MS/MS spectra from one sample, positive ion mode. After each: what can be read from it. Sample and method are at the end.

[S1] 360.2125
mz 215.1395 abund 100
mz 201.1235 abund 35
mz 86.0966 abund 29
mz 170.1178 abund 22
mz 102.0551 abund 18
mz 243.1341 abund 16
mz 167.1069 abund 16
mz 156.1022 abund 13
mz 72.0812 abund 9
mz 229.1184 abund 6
Ion C16H30N3O6+, likely [M+H]+ of C16H29N3O6; structure open. Retention time: 2.0 min.

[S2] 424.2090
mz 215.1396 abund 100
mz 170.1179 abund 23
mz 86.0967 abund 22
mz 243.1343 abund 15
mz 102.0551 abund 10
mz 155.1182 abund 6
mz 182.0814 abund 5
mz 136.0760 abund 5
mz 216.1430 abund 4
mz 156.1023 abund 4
Fragment formulas: 243.1343 C11H19N2O4+, 215.1396 C10H19N2O3+, 170.1179 C9H16NO2+, 86.0967 C5H12N+. Ion C20H30N3O7+, likely [M+H]+ of C20H29N3O7; structure open. Class: Polypeptides. Retention time: 2.1 min.

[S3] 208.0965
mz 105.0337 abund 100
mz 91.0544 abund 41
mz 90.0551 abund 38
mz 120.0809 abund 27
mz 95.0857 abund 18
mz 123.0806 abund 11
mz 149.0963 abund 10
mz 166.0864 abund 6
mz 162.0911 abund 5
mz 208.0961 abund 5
Ion C11H14NO3+, likely [M+H]+ of C11H13NO3; structure open. Retention time: 2.2 min.
Chance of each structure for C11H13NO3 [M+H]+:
  phenylacetylalanine, CC(NC(=O)Cc1ccccc1)C(=O)O (0.20)
  something else (0.80)

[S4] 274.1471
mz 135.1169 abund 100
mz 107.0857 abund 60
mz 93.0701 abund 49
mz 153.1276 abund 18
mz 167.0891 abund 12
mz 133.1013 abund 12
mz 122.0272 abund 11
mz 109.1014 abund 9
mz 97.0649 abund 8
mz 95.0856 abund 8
Ion C13H24NO3S+, likely [M+H]+ of C13H23NO3S; structure open. Retention time: 2.2 min.
Chance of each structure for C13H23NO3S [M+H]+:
  CC1(O)CC2C(CC1SCC(N)C(=O)O)C2(C)C (0.06)
  CC1CCC(C(C)(C)SCC(N)C(=O)O)C(=O)C1 (0.05)
  something else (0.89)

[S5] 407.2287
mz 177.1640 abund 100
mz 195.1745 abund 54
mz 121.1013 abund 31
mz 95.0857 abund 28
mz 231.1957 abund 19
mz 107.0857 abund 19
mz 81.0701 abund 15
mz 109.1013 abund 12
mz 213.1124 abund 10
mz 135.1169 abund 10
Fragment formulas: 195.1745 C13H23O+, 177.1640 C13H21+, 121.1013 C9H13+. Ion C19H35O9+, likely [M+H]+ of C19H34O9; structure open. Retention time: 2.2 min.

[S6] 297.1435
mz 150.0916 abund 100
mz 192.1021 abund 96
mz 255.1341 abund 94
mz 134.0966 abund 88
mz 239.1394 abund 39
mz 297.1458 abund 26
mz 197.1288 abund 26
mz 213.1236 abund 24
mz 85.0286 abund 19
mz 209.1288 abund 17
Assigned ions: 255.1341 C12H19N2O4+, 239.1394 C12H19N2O3+, 197.1288 C10H17N2O2+, 192.1021 C11H14NO2+, 150.0916 C9H12NO+, 134.0966 C9H12N+. Ion C14H21N2O5+, likely [M+H]+ of C14H20N2O5; structure open. Class: Carboxylic acids and derivatives. Retention time: 2.2 min.

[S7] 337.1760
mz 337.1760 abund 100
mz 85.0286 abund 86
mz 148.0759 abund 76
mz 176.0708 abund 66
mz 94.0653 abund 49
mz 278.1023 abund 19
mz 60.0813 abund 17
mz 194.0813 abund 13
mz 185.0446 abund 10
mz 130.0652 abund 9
Assigned ions: 176.0708 C10H10NO2+, 148.0759 C9H10NO+, 94.0653 C6H8N+, 85.0286 C4H5O2+. Ion C17H25N2O5+, likely [M+H]+ of C17H24N2O5; structure open. Retention time: 2.2 min.
Chance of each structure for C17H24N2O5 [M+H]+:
  C[N+](C)(C)CC(CC(=O)[O-])OC(=O)CCC(=O)Nc1ccccc1 (in silico) (0.22)
  something else (0.78)

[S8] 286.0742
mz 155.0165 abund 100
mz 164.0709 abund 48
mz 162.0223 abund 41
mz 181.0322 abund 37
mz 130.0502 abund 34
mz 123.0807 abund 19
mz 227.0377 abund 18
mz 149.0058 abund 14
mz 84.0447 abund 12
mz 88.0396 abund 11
Ion C12H16NO5S+, likely [M+H]+ of C12H15NO5S; structure open. Class: Carboxylic acids and derivatives. Retention time: 2.3 min.

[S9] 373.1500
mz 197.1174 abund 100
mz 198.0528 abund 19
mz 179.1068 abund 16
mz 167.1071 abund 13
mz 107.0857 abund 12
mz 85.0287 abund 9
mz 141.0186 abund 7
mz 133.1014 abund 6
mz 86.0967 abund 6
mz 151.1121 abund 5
Ion C17H25O9+, likely [M+H]+ of C17H24O9; structure open. Retention time: 2.3 min.
Chance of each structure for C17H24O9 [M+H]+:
  CC1(C)CC(OC2OC(C(=O)O)C(O)C(O)C2O)CC2(C)OC(=O)C=C12 (in silico) (0.18)
  something else (0.82)

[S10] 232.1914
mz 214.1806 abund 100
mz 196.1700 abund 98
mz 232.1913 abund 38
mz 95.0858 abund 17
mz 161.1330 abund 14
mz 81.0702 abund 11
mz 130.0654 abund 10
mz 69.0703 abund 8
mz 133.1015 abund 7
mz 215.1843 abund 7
Ion C12H26NO3+, likely [M+H]+ of C12H25NO3; structure open. Retention time: 2.3 min.

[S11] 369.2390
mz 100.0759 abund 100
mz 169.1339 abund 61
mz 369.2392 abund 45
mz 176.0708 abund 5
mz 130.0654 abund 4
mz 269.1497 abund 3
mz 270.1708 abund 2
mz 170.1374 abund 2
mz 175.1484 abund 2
Assigned ions: 176.0708 C10H10NO2+, 169.1339 C9H17N2O+, 130.0654 C9H8N+, 100.0759 C5H10NO+. Tentative composition C19H33N2O5+. Retention time: 2.4 min.

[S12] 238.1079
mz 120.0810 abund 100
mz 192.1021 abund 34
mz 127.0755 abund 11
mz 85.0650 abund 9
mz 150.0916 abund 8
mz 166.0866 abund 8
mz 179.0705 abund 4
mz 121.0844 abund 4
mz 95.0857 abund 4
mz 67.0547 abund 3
Ion formula C12H16NO4+; adduct and structure open. Class: Carboxylic acids and derivatives. Retention time: 2.4 min.

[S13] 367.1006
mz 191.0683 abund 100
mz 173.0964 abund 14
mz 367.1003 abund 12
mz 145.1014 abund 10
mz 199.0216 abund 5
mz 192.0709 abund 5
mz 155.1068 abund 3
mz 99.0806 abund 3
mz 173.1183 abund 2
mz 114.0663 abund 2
Ion C15H20NaO9+, likely [M+Na]+ of C15H20O9; structure open. Retention time: 2.4 min.

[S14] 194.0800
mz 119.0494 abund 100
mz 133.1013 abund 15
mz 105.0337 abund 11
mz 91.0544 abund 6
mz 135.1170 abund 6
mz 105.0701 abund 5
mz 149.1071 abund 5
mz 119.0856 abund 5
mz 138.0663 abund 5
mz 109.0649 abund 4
Ion formula C10H12NO3+; adduct and structure open. Retention time: 2.4 min.

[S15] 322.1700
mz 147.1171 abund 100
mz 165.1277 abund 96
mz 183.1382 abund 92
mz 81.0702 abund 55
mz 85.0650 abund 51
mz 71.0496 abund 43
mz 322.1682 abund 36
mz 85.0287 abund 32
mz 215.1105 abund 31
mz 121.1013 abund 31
Fragment formulas: 183.1382 C11H19O2+, 165.1277 C11H17O+, 147.1171 C11H15+, 85.0650 C5H9O+, 81.0702 C6H9+, 71.0496 C4H7O+. Ion C14H28NO5S+, likely [M+H]+ of C14H27NO5S; structure open. Class: Carboxylic acids and derivatives. Retention time: 2.4 min.

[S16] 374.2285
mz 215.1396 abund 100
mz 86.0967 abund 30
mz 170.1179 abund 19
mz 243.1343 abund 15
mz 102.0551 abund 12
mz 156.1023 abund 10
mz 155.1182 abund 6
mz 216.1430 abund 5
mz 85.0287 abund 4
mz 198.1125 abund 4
Ion C17H32N3O6+, likely [M+H]+ of C17H31N3O6; structure open. Class: Polypeptides. Retention time: 2.4 min.

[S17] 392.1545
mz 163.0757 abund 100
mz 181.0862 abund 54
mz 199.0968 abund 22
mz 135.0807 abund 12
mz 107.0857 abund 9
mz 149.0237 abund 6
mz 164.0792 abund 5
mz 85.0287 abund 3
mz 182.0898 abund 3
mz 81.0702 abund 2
Ion C16H26NO10+, likely [M+NH4]+ of C16H22O10; structure open. Retention time: 2.4 min.
Chance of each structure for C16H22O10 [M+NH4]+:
  CC(=CC1C(C(=O)OC2OC(C(=O)O)C(O)C(O)C2O)C1(C)C)C(=O)O (0.13)
  something else (0.87)

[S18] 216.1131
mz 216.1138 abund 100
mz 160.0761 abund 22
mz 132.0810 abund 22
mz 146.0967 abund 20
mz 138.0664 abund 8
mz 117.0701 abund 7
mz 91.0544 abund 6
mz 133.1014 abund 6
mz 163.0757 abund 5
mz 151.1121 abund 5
Assigned ions: 160.0761 C10H10NO+, 146.0967 C10H12N+, 138.0664 C6H8N3O+, 132.0810 C9H10N+. Ion C12H14N3O+, likely [M+H]+ of C12H13N3O; structure open. Retention time: 2.4 min.

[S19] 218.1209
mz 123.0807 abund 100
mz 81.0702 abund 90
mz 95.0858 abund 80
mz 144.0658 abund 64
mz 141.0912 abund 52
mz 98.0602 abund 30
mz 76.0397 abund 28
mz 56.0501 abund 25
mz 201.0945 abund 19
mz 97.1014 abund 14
Tentative composition C10H20NO2S+. Retention time: 2.5 min.

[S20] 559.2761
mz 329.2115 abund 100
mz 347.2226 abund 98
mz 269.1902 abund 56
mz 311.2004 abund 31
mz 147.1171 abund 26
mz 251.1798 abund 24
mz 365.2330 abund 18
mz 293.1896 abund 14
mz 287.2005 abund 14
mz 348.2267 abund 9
Ion C27H43O12+, likely [M+H]+ of C27H42O12; structure open. Class: Steroids and steroid derivatives. Retention time: 2.5 min.

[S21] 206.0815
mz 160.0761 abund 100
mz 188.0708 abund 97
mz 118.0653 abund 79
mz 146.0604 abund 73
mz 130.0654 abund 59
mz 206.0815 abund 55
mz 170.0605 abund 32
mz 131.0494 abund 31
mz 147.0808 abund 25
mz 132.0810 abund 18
[M+H]+ of C11H11NO3. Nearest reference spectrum Indolelactic acid, O=C(O)C(O)Cc1c[nH]c2ccccc12; the fit is partial, so an isomer is as likely. Belongs to Indoles and derivatives. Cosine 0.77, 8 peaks. Retention time: 2.5 min.

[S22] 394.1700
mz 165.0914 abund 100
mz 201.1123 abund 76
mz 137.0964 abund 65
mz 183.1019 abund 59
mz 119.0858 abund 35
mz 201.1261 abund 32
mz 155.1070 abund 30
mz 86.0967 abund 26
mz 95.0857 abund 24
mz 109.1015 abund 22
Ion formula C16H28NO10+; adduct and structure open. Retention time: 2.5 min.

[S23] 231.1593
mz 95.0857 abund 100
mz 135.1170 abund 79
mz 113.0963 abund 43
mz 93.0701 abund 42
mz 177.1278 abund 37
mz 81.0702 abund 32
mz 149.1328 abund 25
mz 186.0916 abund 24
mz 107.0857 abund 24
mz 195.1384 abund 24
Ion C12H23O4+, likely [M+H]+ of C12H22O4; structure open. Retention time: 2.5 min.

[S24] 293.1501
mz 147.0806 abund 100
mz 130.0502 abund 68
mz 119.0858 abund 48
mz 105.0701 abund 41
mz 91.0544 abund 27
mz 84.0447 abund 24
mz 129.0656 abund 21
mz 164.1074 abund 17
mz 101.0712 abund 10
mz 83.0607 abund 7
Fragments: 147.0806 C10H11O+, 130.0502 C5H8NO3+. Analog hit: a known compound | NC(=O)CCC(NC(=O)CCc1ccccc1)C(=O)O | [M+H]+ | delta +14.0157 | +CH2. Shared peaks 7, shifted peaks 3. Ion C15H21N2O4+, neutral C15H20N2O4. The link is tentative. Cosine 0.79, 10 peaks. Retention time: 2.5 min.

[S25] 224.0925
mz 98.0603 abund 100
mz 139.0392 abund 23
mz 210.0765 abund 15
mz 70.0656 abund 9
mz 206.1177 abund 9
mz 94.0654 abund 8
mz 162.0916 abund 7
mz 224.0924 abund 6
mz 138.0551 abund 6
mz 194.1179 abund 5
Main product ions: 139.0392 C7H7O3+, 98.0603 C5H8NO+. Ion C11H14NO4+, likely [M+H]+ of C11H13NO4; structure open. Retention time: 2.6 min.
Chance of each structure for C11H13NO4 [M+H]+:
  COC(=O)c1ccc(CN2CCCC2=O)o1 (in silico) (0.19)
  something else (0.81)

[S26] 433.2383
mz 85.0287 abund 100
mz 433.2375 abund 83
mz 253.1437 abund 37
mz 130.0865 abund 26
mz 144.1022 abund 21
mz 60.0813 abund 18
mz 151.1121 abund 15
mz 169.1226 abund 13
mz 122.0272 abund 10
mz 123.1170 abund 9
Ion C20H37N2O6S+, likely [M+H]+ of C20H36N2O6S; structure open. Retention time: 2.6 min.
Chance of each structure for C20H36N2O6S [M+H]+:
  CCCCCC=CC(CC(=O)OC(CC(=O)[O-])C[N+](C)(C)C)SCC(N)C(=O)O (in silico) (0.14)
  CCCCCC=CC(CC(=O)OC(CCC(=O)[O-])[N+](C)(C)C)SCC(N)C(=O)O (in silico) (0.03)
  something else (0.83)

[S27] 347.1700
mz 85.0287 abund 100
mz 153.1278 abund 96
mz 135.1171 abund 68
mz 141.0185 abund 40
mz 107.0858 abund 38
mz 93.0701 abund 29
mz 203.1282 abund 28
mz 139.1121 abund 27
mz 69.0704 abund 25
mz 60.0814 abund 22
Peaks explained: 153.1278 C10H17O+, 135.1171 C10H15+, 85.0287 C4H5O2+. Ion formula C16H27O8+; adduct and structure open. Retention time: 2.6 min.

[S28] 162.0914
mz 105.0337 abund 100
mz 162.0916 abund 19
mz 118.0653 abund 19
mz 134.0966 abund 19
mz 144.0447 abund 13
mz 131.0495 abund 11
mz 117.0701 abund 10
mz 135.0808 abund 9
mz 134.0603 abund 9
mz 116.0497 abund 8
Ion formula C10H12NO+; adduct and structure open. Retention time: 2.6 min.

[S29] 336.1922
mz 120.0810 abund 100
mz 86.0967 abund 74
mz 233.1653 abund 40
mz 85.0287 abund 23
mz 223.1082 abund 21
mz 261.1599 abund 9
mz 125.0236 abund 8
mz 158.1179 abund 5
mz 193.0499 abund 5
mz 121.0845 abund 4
Ion C17H26N3O4+, likely [M+H]+ of C17H25N3O4; structure open. Class: Polypeptides. Retention time: 2.6 min.
Chance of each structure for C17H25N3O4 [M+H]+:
  Ile-Phe-Gly, CCC(C)C(N)C(=O)NC(Cc1ccccc1)C(=O)NCC(=O)O (0.48)
  something else (0.52)

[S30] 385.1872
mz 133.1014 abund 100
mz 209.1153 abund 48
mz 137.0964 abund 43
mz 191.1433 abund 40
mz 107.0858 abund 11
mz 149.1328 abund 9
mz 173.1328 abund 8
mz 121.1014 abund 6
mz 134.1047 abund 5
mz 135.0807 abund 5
Ion C19H29O8+, likely [M+H]+ of C19H28O8; structure open. Class: Fatty Acyls. Retention time: 2.6 min.
Chance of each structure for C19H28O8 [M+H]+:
  CC1=CC(=O)CC(C)(C)C1C=CC(C)OC1OC(C(=O)O)C(O)C(O)C1O (in silico) (0.13)
  something else (0.87)

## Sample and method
Sample origin: Homo sapiens
Mass spectrometer: Q Exactive
Preparation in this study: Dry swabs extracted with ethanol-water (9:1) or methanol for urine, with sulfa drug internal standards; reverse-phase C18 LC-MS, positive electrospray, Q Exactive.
Run details: extract: methanol; material: urine; clinical group: healthy; method: C18 positive ESI, Q Exactive
Title: Amerindians UrbanizationGradient
Keywords: feces, urine, skin, urban
